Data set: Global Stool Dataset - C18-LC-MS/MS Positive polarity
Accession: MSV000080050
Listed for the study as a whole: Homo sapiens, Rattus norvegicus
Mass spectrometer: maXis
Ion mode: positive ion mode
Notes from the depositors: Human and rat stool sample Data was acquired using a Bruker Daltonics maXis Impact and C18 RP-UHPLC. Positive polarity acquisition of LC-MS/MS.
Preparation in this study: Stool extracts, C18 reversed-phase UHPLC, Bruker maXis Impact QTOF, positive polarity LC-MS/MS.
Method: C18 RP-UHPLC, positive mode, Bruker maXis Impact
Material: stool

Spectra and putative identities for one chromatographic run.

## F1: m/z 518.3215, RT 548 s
518.324; 13 [C24H50NNaO7P+ (precursor)],
478.333; 7 [C24H49NO6P+ loss of HNaO],
461.254; 5,
460.252; 28,
459.325; 4,
459.247; 100 [C21H41NaO7P+ loss of C3H9N],
314.275; 7,
313.274; 30 [C19H37O3+],
297.171; 4,
184.072; 5,
146.983; 37,
104.107; 38 [C5H14NO+]
Which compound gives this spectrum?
[M+Na]+ of LPC 16:0, C24H50NO7P.

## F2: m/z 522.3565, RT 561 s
522.356; 41 [C26H53NO7P+ (precursor)],
519.360; 6,
506.458; 7,
505.348; 10,
504.347; 7 [C26H51NO6P+ loss of H2O],
481.111; 6,
476.301; 7,
389.299; 7,
375.231; 6 [C19H36O5P+ loss of C7H17NO2],
374.061; 7,
362.969; 7,
353.089; 6,
346.194; 6,
346.002; 7,
339.291; 13,
308.073; 6,
306.178; 6,
304.146; 7,
297.119; 7,
291.238; 6,
269.218; 6,
249.980; 8,
243.178; 6,
230.898; 6,
223.154; 6,
199.034; 6,
188.095; 7,
185.078; 9,
184.114; 9,
184.072; 100 [C5H15NO4P+],
169.093; 6,
165.087; 6,
159.115; 10 [C12H15+],
125.003; 7,
104.106; 14 [C5H14NO+],
98.984; 6 [H4O4P+]
Which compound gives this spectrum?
Fragments are those of a lysophosphatidylcholine. Mass fits LPC 18:1, C26H52NO7P, as [M+H]+.

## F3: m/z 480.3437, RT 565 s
480.345; 67 [C24H51NO6P+ (precursor)],
462.327; 7,
376.101; 6,
373.332; 5,
357.243; 6 [C16H38O6P+ loss of C8H13N],
345.791; 6,
345.226; 7,
345.195; 6,
313.279; 7,
309.286; 9,
308.292; 47 [C20H38NO+ loss of C4H13O5P],
307.194; 5,
242.144; 6,
241.112; 6,
240.097; 36 [C8H19NO5P+],
230.081; 6,
224.106; 6,
223.183; 7,
209.079; 6,
191.143; 6 [C13H19O+],
185.074; 9,
184.073; 100 [C5H15NO4P+],
181.025; 52 [C5H10O5P+],
167.067; 5,
166.064; 21,
165.090; 5 [C10H13O2+],
159.007; 6,
147.124; 5,
140.069; 10 [C7H10NO2+],
125.000; 50 [C2H6O4P+],
118.930; 6,
105.109; 5,
104.107; 68 [C5H14NO+],
104.082; 5,
98.983; 9 [H4O4P+],
69.096; 6
What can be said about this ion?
Ion C24H51NO6P+, likely [M+H]+ of C24H50NO6P; structure open. Likely class: Glycerophospholipids.

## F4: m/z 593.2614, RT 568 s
593.261; 100 [C34H38N2NaO6+ (precursor)],
465.681; 3,
414.296; 3,
344.183; 3,
327.179; 3,
327.139; 3,
326.138; 8,
309.129; 20,
308.180; 4 [C15H27NNaO4+],
308.125; 60,
306.202; 4 [C16H29NNaO3+],
299.131; 3,
294.210; 4,
273.160; 4,
255.128; 2 [C10H20N2NaO4+],
184.096; 3,
126.025; 3
What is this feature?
The ion is C34H38N2NaO6+. Likely class: Benzodioxoles. Another ion of the same compound would help confirm this.

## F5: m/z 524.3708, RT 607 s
524.368; 15 [C26H55NO7P+ (precursor)],
506.358; 4 [C26H53NO6P+ loss of H2O],
341.304; 8 [C21H41O3+ loss of C5H14NO4P],
185.075; 7,
184.074; 100,
124.999; 9 [C2H6O4P+],
104.107; 17 [C5H14NO+]
Which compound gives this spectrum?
Level 3: LPC 18:0 | C26H54NO7P | [M+H]+.

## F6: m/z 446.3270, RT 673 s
443.355; 7,
430.227; 7,
403.074; 6,
339.285; 6,
337.163; 8,
328.176; 6,
323.225; 6,
305.233; 6,
253.123; 6,
233.018; 6,
224.126; 6,
221.153; 8,
205.015; 7,
199.105; 6,
187.142; 6,
184.087; 11,
183.037; 7,
182.082; 47 [C9H12NO3+],
165.054; 84 [C9H9O3+],
152.081; 7,
149.127; 6,
147.045; 12 [C9H7O2+],
137.079; 18,
136.099; 7,
136.075; 100 [C8H10NO+],
124.064; 10,
123.043; 25 [C7H7O2+],
121.106; 7,
121.064; 6 [C8H9O+],
118.976; 7,
118.863; 6,
116.071; 7,
112.993; 7,
97.104; 6,
95.089; 8,
91.053; 7 [C7H7+]
What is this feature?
[M+H]+ of C27H43NO4. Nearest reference: FA 18:1 amide of tyrosine; the fit is partial.

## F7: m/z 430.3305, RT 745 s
427.344; 5,
412.338; 5,
396.295; 5,
391.262; 4,
313.175; 6,
282.990; 4,
272.171; 4,
223.097; 5,
195.022; 4,
194.961; 4,
194.867; 5,
189.160; 4,
185.007; 5,
181.057; 5,
167.086; 6 [C13H11+],
166.087; 42 [C9H12NO2+],
150.078; 4,
149.053; 6,
142.963; 6,
135.136; 4,
135.117; 5 [C10H15+],
133.927; 4,
131.052; 7,
121.085; 13,
120.080; 100 [C8H10N+],
111.081; 4 [C7H11O+],
109.103; 4,
104.061; 5,
103.055; 4 [C8H7+],
102.051; 5,
97.099; 4 [C7H13+],
96.990; 5,
94.949; 5,
58.072; 5
What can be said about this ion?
The ion is C27H44NO3+.
